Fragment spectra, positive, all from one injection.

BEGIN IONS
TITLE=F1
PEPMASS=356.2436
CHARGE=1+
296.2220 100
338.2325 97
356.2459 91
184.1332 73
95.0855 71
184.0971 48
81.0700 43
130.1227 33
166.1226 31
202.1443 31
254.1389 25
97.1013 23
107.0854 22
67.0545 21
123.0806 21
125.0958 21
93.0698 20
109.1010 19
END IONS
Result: No confident match or formula. tR 4.0 min.

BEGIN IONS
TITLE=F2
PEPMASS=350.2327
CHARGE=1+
350.2331 100 C20H32NO4+ precursor
332.2219 37 C20H30NO3+ (loss of H2O)
314.2112 9 C20H28NO2+ (loss of 2 H2O)
235.0942 4
333.2269 3
286.2161 2 C19H28NO+ (loss of CH2O2 + H2O)
304.2265 2 C19H30NO2+ (loss of CH2O2)
293.1353 1
END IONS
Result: Ion C20H32NO4+, likely [M+H]+ of C20H31NO4; structure open. tR 3.6 min.
Ranked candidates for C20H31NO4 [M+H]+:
  CC12CC3(CCC4C(C)(C(=O)O)CCCC4(C)C3CC1O)CC(=O)N2, p=0.10
  something else, p=0.90

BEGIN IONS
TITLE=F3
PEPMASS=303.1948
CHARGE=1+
303.1957 100 C19H27O3+ precursor
285.1851 38 C19H25O2+ (loss of H2O)
81.0701 36 C6H9+
267.1743 16 C19H23O+ (loss of 2 H2O)
149.0962 10 C10H13O+ (loss of C9H14O2)
175.1119 10 C12H15O+ (loss of C7H12O2)
157.1015 10 C12H13+ (loss of C7H14O3)
107.0856 10 C8H11+ (loss of C11H16O3)
93.0700 9 C7H9+
145.1015 8 C11H13+ (loss of C8H14O3)
135.0805 8 C9H11O+ (loss of C10H16O2)
239.1794 8 C18H23+ (loss of CH2O2 + H2O)
285.1485 7
105.0700 7 C8H9+ (loss of C11H18O3)
182.1183 7
95.0492 7 C6H7O+
95.0856 7 C7H11+
119.0858 7 C9H11+ (loss of C10H16O3)
END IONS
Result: Ion C19H27O3+, likely [M+H]+ of C19H26O3; structure open. tR 3.9 min.
Ranked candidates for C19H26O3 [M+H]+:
  7-Keto-dehydroepiandrosterone, CC12CCC3C(C(=O)C=C4CC(O)CCC43C)C1CCC2=O, p=0.27
  CC12CCC3C(CC(=O)C4=CC(O)CCC43C)C1CCC2=O, p=0.06
  9alpha-hydroxy-androst-4-ene-3,17-dione, CC12CCC3(O)C(CCC4=CC(=O)CCC43C)C1CCC2=O, p=0.06
  CC1=C2CC(CC1=O)C1C(O)C=C3CC(O)CCC3(C)C1C2, p=0.06
  CC12CC(=O)C3C(CC=C4CC(O)CCC43C)C1CCC2=O, p=0.05
  something else, p=0.50

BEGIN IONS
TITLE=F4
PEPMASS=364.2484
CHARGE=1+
364.2488 100 C21H34NO4+ precursor
346.2381 32 C21H32NO3+ (loss of H2O)
328.2269 7 C21H30NO2+ (loss of 2 H2O)
249.1459 5
347.2413 3
191.1041 2
300.2314 2 C20H30NO+ (loss of CH2O2 + H2O)
247.1311 2
95.0855 1
347.1855 1
318.2424 1
135.0799 1
99.0441 1
284.2374 1
233.1149 1
178.0594 1
207.0992 1
93.0698 1
END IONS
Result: Ion C21H34NO4+, likely [M+H]+ of C21H33NO4; structure open. tR 3.9 min.
Ranked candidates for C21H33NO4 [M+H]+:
  Cardiopetalidine, CCN1CC2(C)CCC(O)C34C5CC6CCC(O)(C5C6O)C(O)(CC23)C14, p=0.06
  O=C(O)C1CCCC2CC3C(C=CC(O)C4CCCCC4)C(O)CC3N21, p=0.05
  O=C(O)C1(C2CCCCC2)CCCC2CC3C(C=CCO)C(O)CC3N21, p=0.04
  something else, p=0.85

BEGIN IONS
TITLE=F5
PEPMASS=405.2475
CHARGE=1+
125.0962 100 C8H13O+
189.1123 55 C9H17O4+
97.1012 42 C7H13+
107.0853 38 C8H11+
109.0648 36 C7H9O+
95.0855 22 C7H11+
121.1011 21 C9H13+
81.0704 20 C6H9+
99.0440 19 C5H7O2+
249.1100 19
83.0856 19 C6H11+
105.0693 18 C8H9+
245.1393 18 C12H21O5+ (loss of C8H16O3)
133.1012 18 C10H13+
387.2390 17 C20H35O7+ (loss of H2O)
163.0740 17
85.0649 16 C5H9O+
55.0547 16 C4H7+
END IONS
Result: Ion C20H37O8+, likely [M+H]+ of C20H36O8; structure open. tR 4.4 min.

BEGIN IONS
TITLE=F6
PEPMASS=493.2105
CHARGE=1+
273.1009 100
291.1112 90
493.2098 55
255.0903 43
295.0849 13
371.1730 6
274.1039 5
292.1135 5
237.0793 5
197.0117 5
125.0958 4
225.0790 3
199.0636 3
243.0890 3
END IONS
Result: Unassigned. tR 4.1 min.

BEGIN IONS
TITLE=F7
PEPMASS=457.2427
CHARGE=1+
457.2433 100 C23H37O9+ precursor
125.0963 76 C8H13O+
149.0964 64 C10H13O+
97.1012 57 C7H13+
189.1126 56 C9H17O4+
107.0855 54 C8H11+
439.2286 47
89.0599 45 C4H9O2+
121.1013 35 C9H13+
95.0856 34 C7H11+
93.0700 30 C7H9+
227.1283 28 C12H19O4+
131.0854 28 C10H11+
83.0858 25 C6H11+
79.0545 25 C6H7+
159.0808 24 C11H11O+
157.1219 23 C9H17O2+
81.0701 22 C6H9+
END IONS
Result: Best ion formula, uncertain: C23H37O9+. tR 4.1 min.

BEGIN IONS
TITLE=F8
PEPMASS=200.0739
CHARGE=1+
109.0649 100 C7H9O+ (loss of C2H5NOS)
91.0543 71 C7H7+ (loss of C2H7NO2S)
155.0162 54 C7H7O2S+ (loss of C2H7N)
119.0604 26
107.0492 19 C7H7O+ (loss of C2H7NOS)
124.0520 5
200.0741 5 C9H14NO2S+ precursor
65.0389 4
110.0682 3
106.0414 2
END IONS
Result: Composition C9H14NO2S+; not identified further. Likely class: Benzene and substituted derivatives. tR 4.0 min.

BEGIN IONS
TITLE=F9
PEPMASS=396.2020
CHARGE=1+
396.2022 100 C20H30NO7+ precursor
172.1333 32 C9H18NO2+
193.0495 32 C10H9O4+
154.1227 20 C9H16NO+
165.0548 16 C9H9O3+
207.0657 14 C11H11O4+ (loss of C9H19NO3)
137.0595 12 C8H9O2+
225.0760 10 C11H13O5+ (loss of C9H17NO2)
197.0811 9 C10H13O4+ (loss of C10H17NO3)
195.0649 8 C10H11O4+
224.0923 8 C11H14NO4+ (loss of C9H16O3)
366.1910 8 C19H28NO6+ (loss of CH2O)
179.0704 7 C10H11O3+
125.0961 7 C8H13O+
109.1013 7 C8H13+
378.1909 5 C20H28NO6+ (loss of H2O)
109.0650 5 C7H9O+
133.0282 5 C8H5O2+
END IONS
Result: Formula C20H29NO7 ([M+H]+), rings plus double bonds: 7. No structure assigned. tR 3.8 min.

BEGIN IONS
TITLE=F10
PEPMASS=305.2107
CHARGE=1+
305.2109 100 C19H29O3+ precursor
135.0802 21 C9H11O+ (loss of C10H18O2)
81.0701 18 C6H9+
269.1900 15 C19H25O+ (loss of 2 H2O)
287.2003 14 C19H27O2+ (loss of H2O)
287.1642 10
107.0855 10 C8H11+ (loss of C11H18O3)
182.1177 10
161.0960 10 C11H13O+ (loss of C8H16O2)
149.0964 9 C10H13O+ (loss of C9H16O2)
119.0853 9 C9H11+ (loss of C10H18O3)
163.1119 9 C11H15O+ (loss of C8H14O2)
95.0854 9 C7H11+
175.1119 9 C12H15O+ (loss of C7H14O2)
121.1014 8 C9H13+ (loss of C10H16O3)
93.0698 8 C7H9+
145.1012 8 C11H13+ (loss of C8H16O3)
131.0858 8 C10H11+ (loss of C9H18O3)
END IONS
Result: Composition C19H29O3+; not identified further. tR 3.9 min.

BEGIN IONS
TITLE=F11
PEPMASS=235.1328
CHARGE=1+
175.1118 100 C12H15O+ (loss of C2H4O2)
133.1013 98 C10H13+ (loss of C4H6O3)
235.1326 78 C14H19O3+ precursor
142.0779 69 C11H10+•
105.0699 68 C8H9+ (loss of C6H10O3)
131.0856 60 C10H11+ (loss of C4H8O3)
117.0700 52 C9H9+ (loss of C5H10O3)
91.0542 46 C7H7+ (loss of C7H12O3)
129.0699 43 C10H9+ (loss of C4H10O3)
119.0857 43 C9H11+ (loss of C5H8O3)
147.0805 37 C10H11O+ (loss of C4H8O2)
157.1014 30 C12H13+ (loss of C2H6O3)
147.1170 26 C11H15+ (loss of C3H4O3)
121.0648 23 C8H9O+ (loss of C6H10O2)
81.0702 23 C6H9+ (loss of C8H10O3)
67.0546 19 C5H7+ (loss of C9H12O3)
93.0699 19 C7H9+ (loss of C7H10O3)
109.0649 17 C7H9O+ (loss of C7H10O2)
END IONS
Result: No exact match. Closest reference: Eremofortin B, CC(C)=C1CC2(C)C(=CC1=O)C1OC1C(O)C2C ([M+H]+ 249.1485), shifted by -14.0157 (-CH2). Likely C14H18O3, observed as [M+H]+. The scaffold is a hypothesis. tR 4.5 min.

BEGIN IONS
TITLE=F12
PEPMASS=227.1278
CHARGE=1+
121.1012 100 C9H13+ (loss of C3H6O4)
93.0700 50 C7H9+ (loss of C5H10O4)
163.1117 42 C11H15O+ (loss of CH2O2 + H2O)
79.0544 40 C6H7+ (loss of C6H12O4)
139.1117 34
135.1170 34 C10H15+ (loss of C2H4O4)
227.1263 30 C12H19O4+ precursor
145.1012 28 C11H13+ (loss of CH6O4)
81.0701 28 C6H9+ (loss of C6H10O4)
69.0702 25 C5H9+ (loss of C7H10O4)
95.0856 24 C7H11+ (loss of C5H8O4)
107.0856 22 C8H11+ (loss of C4H8O4)
67.0546 18 C5H7+ (loss of C7H12O4)
167.0704 17 C9H11O3+ (loss of C3H8O)
119.0856 16 C9H11+ (loss of C3H8O4)
111.1168 13
125.0964 12
109.1015 11 C8H13+ (loss of C4H6O4)
END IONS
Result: Level 3: related to the [M+H]+ ion of Dihydroactinidiolide, CC1(C)CCCC2(C)OC(=O)C=C12, with +CH2O2 (+46.0055 Da). Likely C12H18O4, observed as [M+H]+. The scaffold is a hypothesis. tR 3.4 min.

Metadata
Instrument: Q Exactive
Run type: blank
Method: C18 RP-UHPLC Q Exactive positive
Study: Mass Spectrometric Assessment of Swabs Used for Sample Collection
